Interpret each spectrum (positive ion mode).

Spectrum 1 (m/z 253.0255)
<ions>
  <ion mz="57.0705" height="0.021" annotation="C4H9+"/>
  <ion mz="70.0659" height="0.018" annotation="C4H8N+"/>
  <ion mz="86.0970" height="0.025"/>
  <ion mz="92.0500" height="0.078" annotation="C6H6N+"/>
  <ion mz="93.0578" height="0.107" annotation="C6H7N+•"/>
  <ion mz="130.0654" height="0.016"/>
  <ion mz="197.1165" height="0.017"/>
  <ion mz="209.0019" height="0.033"/>
  <ion mz="220.9994" height="0.034" annotation="C7H6N2NaO3S+"/>
  <ion mz="253.0254" height="1.000" annotation="C8H10N2NaO4S+ precursor"/>
</ions>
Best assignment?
Asulam, COC(=O)NS(=O)(=O)c1ccc(N)cc1; C8H10N2O4S, [M+Na]+. No standard was run. Likely class: Benzene and substituted derivatives. This ion alone may not settle the call. Retention 1.0 min.

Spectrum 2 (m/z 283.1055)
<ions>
  <ion mz="71.0686" height="0.019"/>
  <ion mz="89.0602" height="0.051"/>
  <ion mz="120.0809" height="0.192" annotation="C8H10N+"/>
  <ion mz="136.0756" height="0.041" annotation="C8H10NO+"/>
  <ion mz="192.0650" height="0.030" annotation="C10H10NO3+"/>
  <ion mz="208.2579" height="0.020"/>
  <ion mz="218.0573" height="0.147"/>
  <ion mz="268.9774" height="0.039"/>
  <ion mz="283.1051" height="1.000" annotation="C14H16N2NaO3+ precursor"/>
</ions>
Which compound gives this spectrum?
[M+Na]+ of C14H16N2O3: cyclo(tyrosyl-prolyl), O=C1NC(Cc2ccc(O)cc2)C(=O)N2CCCC12, or an isomer much like it. This ion alone may not settle the call. Retention 1.1 min.

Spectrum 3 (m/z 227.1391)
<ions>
  <ion mz="69.0706" height="0.063" annotation="C5H9+"/>
  <ion mz="86.0607" height="0.103" annotation="C4H8NO+"/>
  <ion mz="86.0970" height="1.000" annotation="C5H12N+"/>
  <ion mz="114.0553" height="0.120" annotation="C5H8NO2+"/>
  <ion mz="114.0917" height="0.125" annotation="C6H12NO+"/>
  <ion mz="125.0712" height="0.115" annotation="C6H9N2O+"/>
  <ion mz="154.1228" height="0.115" annotation="C9H16NO+"/>
  <ion mz="181.1337" height="0.083" annotation="C10H17N2O+"/>
  <ion mz="209.1287" height="0.103" annotation="C11H17N2O2+"/>
  <ion mz="227.1391" height="0.393" annotation="C11H19N2O3+ precursor"/>
</ions>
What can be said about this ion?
Ion C11H19N2O3+, likely [M+H]+ of C11H18N2O3; structure open. Likely class: Carboxylic acids and derivatives. Retention 1.0 min.
Chance of each structure for C11H18N2O3 [M+H]+: 15% cyclo(L-Leu-L-4-Hyp), CC(C)CC1NC(=O)C2CC(O)CN2C1=O; 11% CC(C)CC1NC(=O)C2C(O)CCN2C1=O; 6% CCC(C)C1NC(=O)C2CC(O)CN2C1=O; 4% CCC(C)C1NC(=O)C2C(O)CCN2C1=O; 3% CC(C)CC1N=C(O)C2CCC(O)N2C1=O; 61% not listed

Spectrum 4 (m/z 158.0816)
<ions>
  <ion mz="67.0550" height="0.165" annotation="C5H7+"/>
  <ion mz="74.0243" height="0.694" annotation="C2H4NO2+"/>
  <ion mz="95.0497" height="0.503" annotation="C6H7O+"/>
  <ion mz="97.0082" height="0.188"/>
  <ion mz="106.9924" height="0.142"/>
  <ion mz="112.0761" height="0.438" annotation="C6H10NO+"/>
  <ion mz="113.0601" height="1.000" annotation="C6H9O2+"/>
  <ion mz="125.0028" height="0.615"/>
  <ion mz="130.0654" height="0.431"/>
  <ion mz="158.0810" height="0.238" annotation="C7H12NO3+ precursor"/>
</ions>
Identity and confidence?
Composition C7H12NO3+; not identified further. Retention 0.7 min.

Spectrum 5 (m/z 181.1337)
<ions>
  <ion mz="86.0606" height="0.115" annotation="C4H8NO+"/>
  <ion mz="96.0813" height="0.301" annotation="C6H10N+"/>
  <ion mz="97.0765" height="0.076" annotation="C5H9N2+"/>
  <ion mz="98.0968" height="0.084" annotation="C6H12N+"/>
  <ion mz="110.0604" height="0.222" annotation="C6H8NO+"/>
  <ion mz="153.0660" height="0.880"/>
  <ion mz="153.1026" height="0.103" annotation="C8H13N2O+"/>
  <ion mz="153.1387" height="1.000" annotation="C9H17N2+"/>
  <ion mz="154.0500" height="0.369"/>
  <ion mz="181.1337" height="0.626" annotation="C10H17N2O+ precursor"/>
</ions>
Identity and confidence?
Composition C10H17N2O+; not identified further. Retention 0.7 min.

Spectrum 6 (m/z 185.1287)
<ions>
  <ion mz="57.0705" height="0.081" annotation="C4H9+"/>
  <ion mz="70.0658" height="0.209" annotation="C4H8N+"/>
  <ion mz="72.0814" height="0.199" annotation="C4H10N+"/>
  <ion mz="74.0971" height="1.000" annotation="C4H12N+"/>
  <ion mz="86.0970" height="0.846" annotation="C5H12N+"/>
  <ion mz="112.1124" height="0.212" annotation="C7H14N+"/>
  <ion mz="114.0918" height="0.141" annotation="C6H12NO+"/>
  <ion mz="140.1071" height="0.312" annotation="C8H14NO+"/>
  <ion mz="157.1336" height="0.152" annotation="C8H17N2O+"/>
  <ion mz="185.1283" height="0.291" annotation="C9H17N2O2+ precursor"/>
</ions>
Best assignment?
Composition C9H17N2O2+; not identified further. Retention 0.9 min.
Chance of each structure for C9H16N2O2 [M+H]+: 16% 3-methyl-6-(2-methylpropyl)piperazine-2,5-dione, CC(C)CC1NC(=O)C(C)NC1=O; 8% 3-[(2S)-Butan-2-yl]-6-methylpiperazine-2,5-dione, CCC(C)C1NC(=O)C(C)NC1=O; 76% not listed

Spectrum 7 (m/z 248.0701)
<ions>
  <ion mz="92.0503" height="0.082" annotation="C6H6N+"/>
  <ion mz="108.0449" height="0.127" annotation="C6H6NO+"/>
  <ion mz="156.0115" height="1.000" annotation="C6H6NO2S+"/>
  <ion mz="163.0500" height="0.037"/>
  <ion mz="231.0439" height="0.037"/>
</ions>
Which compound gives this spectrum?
Asulam, COC(=O)NS(=O)(=O)c1ccc(N)cc1; C8H10N2O4S, [M+NH4]+. No standard was run. Retention 0.9 min.
Chance of each structure for C8H10N2O4S [M+NH4]+: 96% Asulam, COC(=O)NS(=O)(=O)c1ccc(N)cc1; 4% not listed

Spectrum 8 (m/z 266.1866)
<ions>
  <ion mz="86.0970" height="0.055" annotation="C5H12N+"/>
  <ion mz="108.0812" height="0.143" annotation="C7H10N+"/>
  <ion mz="121.0849" height="0.037"/>
  <ion mz="136.0759" height="0.113" annotation="C8H10NO+"/>
  <ion mz="178.1227" height="0.281" annotation="C11H16NO+"/>
  <ion mz="193.1698" height="0.062" annotation="C12H21N2+"/>
  <ion mz="221.1649" height="1.000" annotation="C13H21N2O+"/>
  <ion mz="223.1440" height="0.060" annotation="C12H19N2O2+"/>
  <ion mz="249.1599" height="0.079" annotation="C14H21N2O2+"/>
  <ion mz="266.1868" height="0.076" annotation="C14H24N3O2+ precursor"/>
</ions>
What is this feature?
Best ion formula, uncertain: C14H24N3O2+. Retention 1.1 min.

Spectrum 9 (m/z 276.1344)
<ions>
  <ion mz="84.0450" height="0.265" annotation="C4H6NO+"/>
  <ion mz="120.0811" height="1.000" annotation="C8H10N+"/>
  <ion mz="186.0915" height="0.098" annotation="C12H12NO+"/>
  <ion mz="231.1129" height="0.418" annotation="C13H15N2O2+"/>
  <ion mz="259.1079" height="0.237" annotation="C14H15N2O3+"/>
</ions>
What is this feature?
Composition C14H18N3O3+; not identified further. Retention 0.9 min.
Chance of each structure for C14H17N3O3 [M+H]+: 30% Cyclo(S-Phe-S-Gln), NC(=O)CCC1NC(=O)C(Cc2ccccc2)NC1=O; 70% not listed

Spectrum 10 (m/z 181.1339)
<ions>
  <ion mz="70.0658" height="0.472" annotation="C4H8N+"/>
  <ion mz="85.0767" height="0.065" annotation="C4H9N2+"/>
  <ion mz="86.0606" height="0.105" annotation="C4H8NO+"/>
  <ion mz="96.0813" height="0.285" annotation="C6H10N+"/>
  <ion mz="97.0765" height="0.097" annotation="C5H9N2+"/>
  <ion mz="98.0970" height="0.068" annotation="C6H12N+"/>
  <ion mz="121.0652" height="0.075" annotation="C8H9O+"/>
  <ion mz="153.1025" height="0.639" annotation="C8H13N2O+"/>
  <ion mz="153.1388" height="1.000" annotation="C9H17N2+"/>
  <ion mz="181.1338" height="0.674" annotation="C10H17N2O+ precursor"/>
</ions>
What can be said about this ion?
Composition C10H17N2O+; not identified further. Retention 0.8 min.

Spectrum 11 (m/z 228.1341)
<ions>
  <ion mz="85.0403" height="0.140" annotation="C3H5N2O+"/>
  <ion mz="86.0971" height="0.032"/>
  <ion mz="96.0814" height="0.055" annotation="C6H10N+"/>
  <ion mz="113.0350" height="0.088" annotation="C4H5N2O2+"/>
  <ion mz="113.1077" height="0.144" annotation="C6H13N2+"/>
  <ion mz="141.1024" height="1.000" annotation="C7H13N2O+"/>
  <ion mz="169.0974" height="0.316" annotation="C8H13N2O2+"/>
  <ion mz="211.1080" height="0.851" annotation="C10H15N2O3+"/>
</ions>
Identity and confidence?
Ion C10H18N3O3+, likely [M+H]+ of C10H17N3O3; structure open. Retention 0.8 min.
Chance of each structure for C10H17N3O3 [M+H]+: 39% Cordycedipeptide A, CCC(C)C1NC(=O)C(CC(N)=O)NC1=O; 20% CC(C)CC1NC(=O)C(CC(N)=O)NC1=O; 41% not listed

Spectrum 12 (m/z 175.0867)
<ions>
  <ion mz="106.0655" height="0.025" annotation="C7H8N+"/>
  <ion mz="107.0496" height="0.008"/>
  <ion mz="118.0654" height="0.078" annotation="C8H8N+"/>
  <ion mz="130.0653" height="0.062" annotation="C9H8N+"/>
  <ion mz="132.0447" height="0.012" annotation="C8H6NO+"/>
  <ion mz="134.0602" height="0.246" annotation="C8H8NO+"/>
  <ion mz="157.0761" height="0.106" annotation="C10H9N2+"/>
  <ion mz="158.0601" height="0.056" annotation="C10H8NO+"/>
  <ion mz="175.0862" height="1.000" annotation="C10H11N2O+ precursor"/>
</ions>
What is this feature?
Composition C10H11N2O+; not identified further. Retention 0.7 min.

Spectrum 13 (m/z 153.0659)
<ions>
  <ion mz="70.0658" height="0.108" annotation="C4H8N+"/>
  <ion mz="80.0500" height="0.033" annotation="C5H6N+"/>
  <ion mz="97.0765" height="0.266" annotation="C5H9N2+"/>
  <ion mz="109.0764" height="0.101" annotation="C6H9N2+"/>
  <ion mz="111.0555" height="0.038" annotation="C5H7N2O+"/>
  <ion mz="124.1123" height="0.106"/>
  <ion mz="125.0711" height="0.330" annotation="C6H9N2O+"/>
  <ion mz="135.0552" height="0.072" annotation="C7H7N2O+"/>
  <ion mz="135.0918" height="0.260"/>
  <ion mz="153.0659" height="1.000" annotation="C7H9N2O2+ precursor"/>
</ions>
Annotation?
Composition C7H9N2O2+; not identified further. Retention 1.0 min.

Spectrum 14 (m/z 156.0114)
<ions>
  <ion mz="65.0393" height="0.348" annotation="C5H5+"/>
  <ion mz="68.0502" height="0.212" annotation="C4H6N+"/>
  <ion mz="79.0185" height="0.034"/>
  <ion mz="80.0501" height="0.038"/>
  <ion mz="92.0500" height="0.908" annotation="C6H6N+"/>
  <ion mz="96.0449" height="0.033"/>
  <ion mz="108.0447" height="1.000" annotation="C6H6NO+"/>
  <ion mz="110.0604" height="0.340"/>
  <ion mz="120.0560" height="0.032"/>
  <ion mz="156.0114" height="0.055" annotation="C6H6NO2S+ precursor"/>
</ions>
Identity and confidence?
Composition C6H6NO2S+; not identified further. May be an in-source fragment. Retention 1.1 min.

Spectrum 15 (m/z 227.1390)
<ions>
  <ion mz="72.0450" height="0.036"/>
  <ion mz="86.0606" height="0.142" annotation="C4H8NO+"/>
  <ion mz="86.0969" height="1.000" annotation="C5H12N+"/>
  <ion mz="114.0552" height="0.172" annotation="C5H8NO2+"/>
  <ion mz="114.0916" height="0.136" annotation="C6H12NO+"/>
  <ion mz="154.1226" height="0.038"/>
  <ion mz="181.1335" height="0.100" annotation="C10H17N2O+"/>
  <ion mz="209.1285" height="0.031"/>
  <ion mz="227.1389" height="0.428" annotation="C11H19N2O3+ precursor"/>
</ions>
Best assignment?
Ion C11H19N2O3+, likely [M+H]+ of C11H18N2O3; structure open. Retention 1.1 min.
Chance of each structure for C11H18N2O3 [M+H]+: 7% CC(C)CC1NC(=O)C2C(O)CCN2C1=O; 6% cyclo(L-Leu-L-4-Hyp), CC(C)CC1NC(=O)C2CC(O)CN2C1=O; 4% CC(C)CC1N=C(O)C2CCC(O)N2C1=O; 83% not listed

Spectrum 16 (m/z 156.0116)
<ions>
  <ion mz="65.0393" height="0.303" annotation="C5H5+"/>
  <ion mz="68.0502" height="0.206" annotation="C4H6N+"/>
  <ion mz="80.0501" height="0.034"/>
  <ion mz="86.0970" height="0.096"/>
  <ion mz="92.0500" height="0.883" annotation="C6H6N+"/>
  <ion mz="108.0448" height="1.000" annotation="C6H6NO+"/>
  <ion mz="110.0604" height="0.333"/>
  <ion mz="120.0560" height="0.035"/>
  <ion mz="138.0912" height="0.033"/>
  <ion mz="156.0116" height="0.064" annotation="C6H6NO2S+ precursor"/>
</ions>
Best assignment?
Sulfanilic acid, Nc1ccc(S(=O)(=O)O)cc1; C6H7NO3S, [M+H-H2O]+. No standard was run. Retention 0.9 min.
Chance of each structure for C6H7NO3S [M+H-H2O]+: 99% Sulfanilic acid, Nc1ccc(S(=O)(=O)O)cc1; 1% not listed

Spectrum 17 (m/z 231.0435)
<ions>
  <ion mz="68.0502" height="0.064" annotation="C4H6N+"/>
  <ion mz="92.0500" height="0.334" annotation="C6H6N+"/>
  <ion mz="108.0448" height="0.493" annotation="C6H6NO+"/>
  <ion mz="110.0604" height="0.039"/>
  <ion mz="156.0114" height="1.000" annotation="C6H6NO2S+"/>
  <ion mz="199.0173" height="0.153" annotation="C7H7N2O3S+"/>
</ions>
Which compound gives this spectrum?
Asulam, COC(=O)NS(=O)(=O)c1ccc(N)cc1; C8H10N2O4S, [M+H]+. No standard was run. Likely class: Benzene and substituted derivatives. Retention 1.1 min.
Chance of each structure for C8H10N2O4S [M+H]+: 97% Asulam, COC(=O)NS(=O)(=O)c1ccc(N)cc1; 3% not listed

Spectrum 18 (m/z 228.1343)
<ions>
  <ion mz="73.0403" height="0.031"/>
  <ion mz="85.0402" height="0.138" annotation="C3H5N2O+"/>
  <ion mz="96.0813" height="0.051" annotation="C6H10N+"/>
  <ion mz="113.0350" height="0.066" annotation="C4H5N2O2+"/>
  <ion mz="113.1077" height="0.141" annotation="C6H13N2+"/>
  <ion mz="141.1024" height="1.000" annotation="C7H13N2O+"/>
  <ion mz="169.0973" height="0.318" annotation="C8H13N2O2+"/>
  <ion mz="211.1078" height="0.897" annotation="C10H15N2O3+"/>
</ions>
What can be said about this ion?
Ion C10H18N3O3+, likely [M+H]+ of C10H17N3O3; structure open. Likely class: Carboxylic acids and derivatives. Retention 0.7 min.
Chance of each structure for C10H17N3O3 [M+H]+: 39% Cordycedipeptide A, CCC(C)C1NC(=O)C(CC(N)=O)NC1=O; 20% CC(C)CC1NC(=O)C(CC(N)=O)NC1=O; 41% not listed

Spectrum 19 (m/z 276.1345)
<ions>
  <ion mz="84.0450" height="0.270" annotation="C4H6NO+"/>
  <ion mz="120.0810" height="1.000" annotation="C8H10N+"/>
  <ion mz="186.0915" height="0.098" annotation="C12H12NO+"/>
  <ion mz="231.1129" height="0.413" annotation="C13H15N2O2+"/>
  <ion mz="259.1078" height="0.227" annotation="C14H15N2O3+"/>
</ions>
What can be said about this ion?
Composition C14H18N3O3+; not identified further. Retention 1.0 min.
Chance of each structure for C14H17N3O3 [M+H]+: 30% Cyclo(S-Phe-S-Gln), NC(=O)CCC1NC(=O)C(Cc2ccccc2)NC1=O; 70% not listed

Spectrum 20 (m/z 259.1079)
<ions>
  <ion mz="107.0495" height="0.652" annotation="C7H7O+"/>
  <ion mz="125.0711" height="1.000" annotation="C6H9N2O+"/>
  <ion mz="146.0601" height="0.174" annotation="C9H8NO+"/>
  <ion mz="152.0581" height="0.375" annotation="C7H8N2O2+•"/>
  <ion mz="153.0659" height="0.699" annotation="C7H9N2O2+"/>
  <ion mz="176.1071" height="0.092" annotation="C11H14NO+"/>
  <ion mz="203.1179" height="0.233" annotation="C12H15N2O+"/>
  <ion mz="231.1129" height="0.172" annotation="C13H15N2O2+"/>
  <ion mz="241.0971" height="0.083" annotation="C14H13N2O2+"/>
  <ion mz="259.1076" height="0.261" annotation="C14H15N2O3+ precursor"/>
</ions>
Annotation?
Composition C14H15N2O3+; not identified further. Retention 1.1 min.

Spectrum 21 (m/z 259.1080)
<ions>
  <ion mz="70.0658" height="0.264" annotation="C4H8N+"/>
  <ion mz="86.0606" height="0.185" annotation="C4H8NO+"/>
  <ion mz="125.0712" height="0.061" annotation="C6H9N2O+"/>
  <ion mz="134.0602" height="0.062" annotation="C8H8NO+"/>
  <ion mz="146.0602" height="1.000" annotation="C9H8NO+"/>
  <ion mz="162.0551" height="0.075" annotation="C9H8NO2+"/>
  <ion mz="213.1023" height="0.201" annotation="C13H13N2O+"/>
  <ion mz="231.1129" height="0.188" annotation="C13H15N2O2+"/>
  <ion mz="241.0972" height="0.406" annotation="C14H13N2O2+"/>
  <ion mz="259.1078" height="0.233" annotation="C14H15N2O3+ precursor"/>
</ions>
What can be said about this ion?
Ion C14H15N2O3+, likely [M+H]+ of C14H14N2O3; structure open. Retention 0.7 min.
Chance of each structure for C14H14N2O3 [M+H]+: 13% O=C1NC(=Cc2ccc(O)cc2)C(=O)N2CCCC12 (in silico); 3% O=C1C(=Cc2ccccc2)NC(=O)C2(O)CCCN12; 84% not listed

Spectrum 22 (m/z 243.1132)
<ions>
  <ion mz="68.0502" height="0.057" annotation="C4H6N+"/>
  <ion mz="70.0658" height="0.206" annotation="C4H8N+"/>
  <ion mz="91.0548" height="0.066" annotation="C7H7+"/>
  <ion mz="151.0503" height="0.134" annotation="C7H7N2O2+"/>
  <ion mz="152.0582" height="1.000" annotation="C7H8N2O2+•"/>
  <ion mz="160.1122" height="0.183" annotation="C11H14N+"/>
  <ion mz="170.0968" height="0.085" annotation="C12H12N+"/>
  <ion mz="187.1232" height="0.439" annotation="C12H15N2+"/>
  <ion mz="215.1181" height="0.502" annotation="C13H15N2O+"/>
  <ion mz="243.1130" height="0.524" annotation="C14H15N2O2+ precursor"/>
</ions>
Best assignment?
Composition C14H15N2O2+; not identified further. Retention 0.7 min.

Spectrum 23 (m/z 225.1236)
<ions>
  <ion mz="69.0706" height="0.199" annotation="C5H9+"/>
  <ion mz="84.0450" height="0.701" annotation="C4H6NO+"/>
  <ion mz="84.0814" height="0.177" annotation="C5H10N+"/>
  <ion mz="86.0606" height="0.409" annotation="C4H8NO+"/>
  <ion mz="86.0970" height="1.000" annotation="C5H12N+"/>
  <ion mz="113.0713" height="0.125" annotation="C5H9N2O+"/>
  <ion mz="129.0661" height="0.371" annotation="C5H9N2O2+"/>
  <ion mz="141.0660" height="0.181" annotation="C6H9N2O2+"/>
  <ion mz="169.1337" height="0.190" annotation="C9H17N2O+"/>
  <ion mz="197.1286" height="0.532" annotation="C10H17N2O2+"/>
</ions>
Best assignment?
Composition C11H17N2O3+; not identified further. Retention 0.8 min.

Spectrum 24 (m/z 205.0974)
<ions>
  <ion mz="118.0654" height="0.047" annotation="C8H8N+"/>
  <ion mz="132.0810" height="0.032" annotation="C9H10N+"/>
  <ion mz="144.0810" height="0.073" annotation="C10H10N+"/>
  <ion mz="146.0602" height="0.377" annotation="C9H8NO+"/>
  <ion mz="159.0919" height="0.042" annotation="C10H11N2+"/>
  <ion mz="170.0604" height="0.029" annotation="C11H8NO+"/>
  <ion mz="177.0665" height="0.018" annotation="C9H9N2O2+"/>
  <ion mz="177.1024" height="0.276" annotation="C10H13N2O+"/>
  <ion mz="188.0707" height="0.393" annotation="C11H10NO2+"/>
  <ion mz="205.0971" height="1.000" annotation="C11H13N2O2+ precursor"/>
</ions>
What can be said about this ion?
Composition C11H13N2O2+; not identified further. May be an in-source fragment. Retention 1.0 min.

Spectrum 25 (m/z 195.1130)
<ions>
  <ion mz="70.0658" height="0.683" annotation="C4H8N+"/>
  <ion mz="98.0605" height="0.209" annotation="C5H8NO+"/>
  <ion mz="167.1180" height="0.028" annotation="C9H15N2O+"/>
  <ion mz="195.1129" height="1.000" annotation="C10H15N2O2+ precursor"/>
</ions>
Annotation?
Ion C10H15N2O2+, likely [M+H]+ of C10H14N2O2; structure open. Likely class: Carboxylic acids and derivatives. Retention 0.9 min.
Chance of each structure for C10H14N2O2 [M+H]+: 43% O=C1C2CCCN2C(=O)C2CCCN12; 57% not listed

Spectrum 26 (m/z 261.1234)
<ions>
  <ion mz="70.0658" height="1.000" annotation="C4H8N+ pyrrolinium (proline/pyrrolidine immonium)"/>
  <ion mz="98.0605" height="0.215" annotation="C5H8NO+"/>
  <ion mz="107.0495" height="0.375" annotation="C7H7O+ hydroxybenzyl"/>
  <ion mz="113.0713" height="0.048" annotation="C5H9N2O+"/>
  <ion mz="136.0758" height="0.980" annotation="C8H10NO+ tyrosine immonium"/>
  <ion mz="147.0441" height="0.061" annotation="C9H7O2+"/>
  <ion mz="154.0738" height="0.103" annotation="C7H10N2O2+•"/>
  <ion mz="155.0816" height="0.199" annotation="C7H11N2O2+"/>
  <ion mz="233.1287" height="0.076" annotation="C13H17N2O2+"/>
  <ion mz="261.1234" height="0.481" annotation="C14H17N2O3+ precursor"/>
</ions>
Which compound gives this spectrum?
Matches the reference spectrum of cyclo(tyrosyl-prolyl). Formula C14H16N2O3, ion [M+H]+, structure O=C1C(Cc2ccc(O)cc2)N=C(O)C2CCCN12. Regioisomers cannot be ruled out by MS2. Retention 1.0 min.

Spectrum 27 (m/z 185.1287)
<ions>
  <ion mz="70.0656" height="0.091" annotation="C4H8N+"/>
  <ion mz="72.0450" height="0.111" annotation="C3H6NO+"/>
  <ion mz="72.0814" height="0.220" annotation="C4H10N+"/>
  <ion mz="74.0971" height="1.000" annotation="C4H12N+"/>
  <ion mz="86.0970" height="0.784" annotation="C5H12N+"/>
  <ion mz="112.1123" height="0.206" annotation="C7H14N+"/>
  <ion mz="114.0917" height="0.199" annotation="C6H12NO+"/>
  <ion mz="140.1073" height="0.349" annotation="C8H14NO+"/>
  <ion mz="157.1331" height="0.122" annotation="C8H17N2O+"/>
  <ion mz="185.1283" height="0.356" annotation="C9H17N2O2+ precursor"/>
</ions>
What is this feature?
Composition C9H17N2O2+; not identified further. Likely class: Carboxylic acids and derivatives. Retention 0.7 min.
Chance of each structure for C9H16N2O2 [M+H]+: 16% 3-methyl-6-(2-methylpropyl)piperazine-2,5-dione, CC(C)CC1NC(=O)C(C)NC1=O; 8% 3-[(2S)-Butan-2-yl]-6-methylpiperazine-2,5-dione, CCC(C)C1NC(=O)C(C)NC1=O; 76% not listed

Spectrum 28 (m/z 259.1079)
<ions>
  <ion mz="107.0496" height="0.415" annotation="C7H7O+"/>
  <ion mz="120.0811" height="0.127" annotation="C8H10N+"/>
  <ion mz="125.0712" height="1.000" annotation="C6H9N2O+"/>
  <ion mz="146.0602" height="0.100" annotation="C9H8NO+"/>
  <ion mz="152.0582" height="0.098"/>
  <ion mz="153.0660" height="0.243" annotation="C7H9N2O2+"/>
  <ion mz="176.1071" height="0.100" annotation="C11H14NO+"/>
  <ion mz="203.1180" height="0.257" annotation="C12H15N2O+"/>
  <ion mz="231.1130" height="0.151" annotation="C13H15N2O2+"/>
  <ion mz="259.1077" height="0.088" annotation="C14H15N2O3+ precursor"/>
</ions>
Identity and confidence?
Composition C14H15N2O3+; not identified further. Retention 0.9 min.

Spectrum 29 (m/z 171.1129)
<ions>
  <ion mz="55.0550" height="0.077" annotation="C4H7+"/>
  <ion mz="72.0451" height="0.267" annotation="C3H6NO+"/>
  <ion mz="72.0815" height="1.000" annotation="C4H10N+"/>
  <ion mz="86.0970" height="0.076" annotation="C5H12N+"/>
  <ion mz="89.0715" height="0.239" annotation="C3H9N2O+"/>
  <ion mz="98.0969" height="0.387" annotation="C6H12N+"/>
  <ion mz="100.0762" height="0.153" annotation="C5H10NO+"/>
  <ion mz="126.0916" height="0.235" annotation="C7H12NO+"/>
  <ion mz="143.1181" height="0.198" annotation="C7H15N2O+"/>
  <ion mz="171.1131" height="0.345" annotation="C8H15N2O2+ precursor"/>
</ions>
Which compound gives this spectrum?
Composition C8H15N2O2+; not identified further. Retention 0.7 min.
Chance of each structure for C8H14N2O2 [M+H]+: 22% 2-methyl-5-propan-2-yl-2,5-dihydropyrazine-3,6-diol, CC1N=C(O)C(C(C)C)N=C1O; 4% 3-(2-methylpropyl)piperazine-2,5-dione, CC(C)CC1NC(=O)CNC1=O; 74% not listed

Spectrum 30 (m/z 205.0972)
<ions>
  <ion mz="118.0655" height="0.127" annotation="C8H8N+"/>
  <ion mz="132.0810" height="0.075" annotation="C9H10N+"/>
  <ion mz="144.0810" height="0.188" annotation="C10H10N+"/>
  <ion mz="146.0602" height="0.999" annotation="C9H8NO+"/>
  <ion mz="159.0919" height="0.102" annotation="C10H11N2+"/>
  <ion mz="170.0602" height="0.067" annotation="C11H8NO+"/>
  <ion mz="176.0707" height="0.044"/>
  <ion mz="188.0708" height="1.000" annotation="C11H10NO2+"/>
  <ion mz="205.0964" height="0.092" annotation="C11H13N2O2+ precursor"/>
</ions>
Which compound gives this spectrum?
Putatively Tryptophan (C11H12N2O2, [M+H]+): NC(Cc1c[nH]c2ccccc12)C(=O)O Alternative with the same formula: O=C(O)CNCc1c[nH]c2ccccc12. Retention 0.8 min.

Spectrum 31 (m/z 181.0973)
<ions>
  <ion mz="70.0658" height="0.285" annotation="C4H8N+"/>
  <ion mz="86.0607" height="0.046" annotation="C4H8NO+"/>
  <ion mz="93.0705" height="0.050" annotation="C7H9+"/>
  <ion mz="96.0813" height="0.142" annotation="C6H10N+"/>
  <ion mz="97.0766" height="0.042" annotation="C5H9N2+"/>
  <ion mz="98.0969" height="0.042" annotation="C6H12N+"/>
  <ion mz="121.0651" height="1.000" annotation="C8H9O+"/>
  <ion mz="153.1023" height="0.390" annotation="C8H13N2O+"/>
  <ion mz="153.1387" height="0.507"/>
  <ion mz="181.0972" height="0.248" annotation="C9H13N2O2+ precursor"/>
</ions>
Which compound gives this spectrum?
Composition C9H13N2O2+; not identified further. Retention 0.9 min.

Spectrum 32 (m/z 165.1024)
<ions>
  <ion mz="68.0501" height="0.071" annotation="C4H6N+"/>
  <ion mz="70.0657" height="0.035" annotation="C4H8N+"/>
  <ion mz="94.0291" height="0.020" annotation="C5H4NO+"/>
  <ion mz="113.0346" height="0.019"/>
  <ion mz="114.0553" height="0.156"/>
  <ion mz="137.0710" height="0.044" annotation="C7H9N2O+"/>
  <ion mz="137.1074" height="0.205" annotation="C8H13N2+"/>
  <ion mz="141.9788" height="0.026"/>
  <ion mz="150.0785" height="0.030" annotation="C8H10N2O+•"/>
  <ion mz="165.1023" height="1.000" annotation="C9H13N2O+ precursor"/>
</ions>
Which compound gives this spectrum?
Composition C9H13N2O+; not identified further. Retention 0.7 min.

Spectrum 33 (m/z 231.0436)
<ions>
  <ion mz="68.0502" height="0.070" annotation="C4H6N+"/>
  <ion mz="92.0500" height="0.323" annotation="C6H6N+"/>
  <ion mz="107.0495" height="0.055" annotation="C7H7O+"/>
  <ion mz="108.0448" height="0.479" annotation="C6H6NO+"/>
  <ion mz="110.0604" height="0.037"/>
  <ion mz="125.0712" height="0.148" annotation="C6H9N2O+"/>
  <ion mz="156.0114" height="1.000" annotation="C6H6NO2S+"/>
  <ion mz="199.0173" height="0.172" annotation="C7H7N2O3S+"/>
  <ion mz="203.1179" height="0.035"/>
  <ion mz="231.0437" height="0.031" annotation="C8H11N2O4S+ precursor"/>
</ions>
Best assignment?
Asulam, COC(=O)NS(=O)(=O)c1ccc(N)cc1; C8H10N2O4S, [M+H]+. No standard was run. Retention 1.0 min.
Chance of each structure for C8H10N2O4S [M+H]+: 97% Asulam, COC(=O)NS(=O)(=O)c1ccc(N)cc1; 3% not listed

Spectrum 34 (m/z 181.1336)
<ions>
  <ion mz="68.0501" height="0.091" annotation="C4H6N+"/>
  <ion mz="69.0705" height="0.113" annotation="C5H9+"/>
  <ion mz="70.0658" height="0.073" annotation="C4H8N+"/>
  <ion mz="96.0813" height="0.104" annotation="C6H10N+"/>
  <ion mz="111.0920" height="0.058" annotation="C6H11N2+"/>
  <ion mz="113.0713" height="0.176" annotation="C5H9N2O+"/>
  <ion mz="114.0553" height="0.090"/>
  <ion mz="124.1123" height="0.169" annotation="C8H14N+"/>
  <ion mz="153.1387" height="1.000" annotation="C9H17N2+"/>
  <ion mz="181.1336" height="0.565" annotation="C10H17N2O+ precursor"/>
</ions>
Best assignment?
Composition C10H17N2O+; not identified further. Retention 1.1 min.

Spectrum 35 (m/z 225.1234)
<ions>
  <ion mz="69.0705" height="0.184" annotation="C5H9+"/>
  <ion mz="86.0606" height="1.000" annotation="C4H8NO+"/>
  <ion mz="96.0813" height="0.410" annotation="C6H10N+"/>
  <ion mz="97.0652" height="0.392" annotation="C6H9O+"/>
  <ion mz="129.0660" height="0.239" annotation="C5H9N2O2+"/>
  <ion mz="141.0660" height="0.312" annotation="C6H9N2O2+"/>
  <ion mz="153.0660" height="0.461" annotation="C7H9N2O2+"/>
  <ion mz="169.1336" height="0.380" annotation="C9H17N2O+"/>
  <ion mz="181.1337" height="0.327" annotation="C10H17N2O+"/>
  <ion mz="197.1286" height="0.676" annotation="C10H17N2O2+"/>
</ions>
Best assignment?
Composition C11H17N2O3+; not identified further. Retention 0.7 min.

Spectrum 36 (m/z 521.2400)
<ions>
  <ion mz="70.0658" height="0.460" annotation="C4H8N+"/>
  <ion mz="107.0495" height="0.152" annotation="C7H7O+"/>
  <ion mz="136.0758" height="0.323" annotation="C8H10NO+"/>
  <ion mz="155.0813" height="0.082" annotation="C7H11N2O2+"/>
  <ion mz="233.1288" height="0.075" annotation="C13H17N2O2+"/>
  <ion mz="261.1233" height="1.000" annotation="C14H17N2O3+"/>
</ions>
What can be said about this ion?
Composition C28H33N4O6+; not identified further. Retention 1.1 min.

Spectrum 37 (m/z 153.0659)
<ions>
  <ion mz="70.0658" height="0.078" annotation="C4H8N+"/>
  <ion mz="83.0611" height="0.061" annotation="C4H7N2+"/>
  <ion mz="97.0766" height="0.245" annotation="C5H9N2+"/>
  <ion mz="110.0603" height="0.129" annotation="C6H8NO+"/>
  <ion mz="111.0557" height="0.058" annotation="C5H7N2O+"/>
  <ion mz="125.0711" height="0.287" annotation="C6H9N2O+"/>
  <ion mz="135.0553" height="0.067" annotation="C7H7N2O+"/>
  <ion mz="135.0914" height="0.057"/>
  <ion mz="136.0393" height="0.051" annotation="C7H6NO2+"/>
  <ion mz="153.0658" height="1.000" annotation="C7H9N2O2+ precursor"/>
</ions>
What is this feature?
Composition C7H9N2O2+; not identified further. Retention 0.7 min.

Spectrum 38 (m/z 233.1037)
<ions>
  <ion mz="70.0658" height="0.128" annotation="C4H8N+"/>
  <ion mz="86.0606" height="0.098" annotation="C4H8NO+"/>
  <ion mz="108.0560" height="1.000" annotation="C5H6N3+"/>
  <ion mz="120.0811" height="0.502" annotation="C8H10N+"/>
  <ion mz="131.0493" height="0.069" annotation="C9H7O+"/>
  <ion mz="136.0508" height="0.102" annotation="C6H6N3O+"/>
  <ion mz="154.0614" height="0.139" annotation="C6H8N3O2+"/>
  <ion mz="205.1086" height="0.357" annotation="C10H13N4O+"/>
  <ion mz="215.0938" height="0.073" annotation="C11H11N4O+"/>
  <ion mz="233.1040" height="0.739" annotation="C11H13N4O2+ precursor"/>
</ions>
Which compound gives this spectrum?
Ion C11H13N4O2+, likely [M+H]+ of C11H12N4O2; structure open. Retention 0.7 min.
Chance of each structure for C11H12N4O2 [M+H]+: 21% O=C1C(=Cc2cnc[nH]2)N=C(O)C2CCCN12 (in silico); 79% not listed

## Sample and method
Organism: Bacillus subtilis
Treatment: asulam
Data set: ChemProp2-Xenobiotic Metabolism
Tags: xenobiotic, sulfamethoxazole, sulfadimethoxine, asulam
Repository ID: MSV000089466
